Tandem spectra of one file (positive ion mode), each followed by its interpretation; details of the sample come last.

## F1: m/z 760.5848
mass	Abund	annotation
74.097	11	C4H12N+
148.122	4
184.072	100	C5H15NO4P+
185.079	2
265.251	7	C18H33O+
369.350	3
430.906	3
488.814	3
760.583	42	C42H83NO8P+ precursor
Best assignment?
Level 3: PC 34:1 | C42H82NO8P | [M+H]+. Only the total of carbons and double bonds is known.

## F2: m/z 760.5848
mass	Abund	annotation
74.098	16
100.109	4
133.098	6
184.072	100	C5H15NO4P+
185.074	17
186.051	6	C4H13NO5P+
400.264	4
509.175	5
591.297	4
760.583	46	C42H83NO8P+ precursor
Best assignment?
PC 34:1, C42H82NO8P, [M+H]+; phosphatidylcholine by its class-specific fragments.

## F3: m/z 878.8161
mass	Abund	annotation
69.070	11	C5H9+
551.562	10
563.501	12	C36H67O4+
577.518	79	C37H69O4+
578.526	9
579.530	56	C37H71O4+
605.546	100	C39H73O4+
606.548	10
810.591	16
878.816	25	C55H108NO6+ precursor
Best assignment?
[M+NH4]+ of TG 52:1, C55H104O6 (rule-based lipid annotation). Sum composition; the individual chains are not resolved.

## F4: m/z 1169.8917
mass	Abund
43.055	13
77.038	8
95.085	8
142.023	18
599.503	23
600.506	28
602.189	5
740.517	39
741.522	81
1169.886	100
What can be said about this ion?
No annotation.

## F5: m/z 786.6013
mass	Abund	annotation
86.094	2
184.073	100	C5H15NO4P+
185.076	3
520.343	5	C26H51NO7P+
786.598	62	C44H85NO8P+ precursor
Identity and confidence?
Lipid: PC 36:2 (C44H84NO8P, [M+H]+). Only the total of carbons and double bonds is known.

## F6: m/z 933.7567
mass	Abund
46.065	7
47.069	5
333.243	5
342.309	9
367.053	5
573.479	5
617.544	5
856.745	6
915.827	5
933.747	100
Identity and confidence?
Unknown.

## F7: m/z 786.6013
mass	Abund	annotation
86.098	11
98.981	4
100.111	8	C6H14N+
123.116	10	C9H15+
184.072	100	C5H15NO4P+
217.016	4
285.237	4
310.922	5
435.032	8
786.598	62	C44H85NO8P+ precursor
Best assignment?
Fragments are those of a phosphatidylcholine. Mass fits PC 36:2, C44H84NO8P, as [M+H]+.

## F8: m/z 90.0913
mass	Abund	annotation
44.050	53	C2H6N+ loss of C2H6O
45.035	100	C2H5O+ loss of C2H7N
45.061	3
46.066	60	C2H8N+ loss of C2H4O
56.049	11	C3H6N+ loss of CH6O
62.017	9
71.929	44
72.081	49	C4H10N+ loss of H2O
72.937	87
73.938	27
Annotation?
C4H12NO+; most likely C4H11NO as [M+H]+. No structure assigned. Confidence 0.98.
Candidates for C4H11NO [M+H]+, with the chance of each: 2-(ethylamino)ethanol, CCNCCO: 0.34; Dimethylethanolamine, CN(C)CCO: 0.19; something else: 0.47

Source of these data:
Source: Homo sapiens
Instrument: 6545 Q-TOF LC/MS
Project: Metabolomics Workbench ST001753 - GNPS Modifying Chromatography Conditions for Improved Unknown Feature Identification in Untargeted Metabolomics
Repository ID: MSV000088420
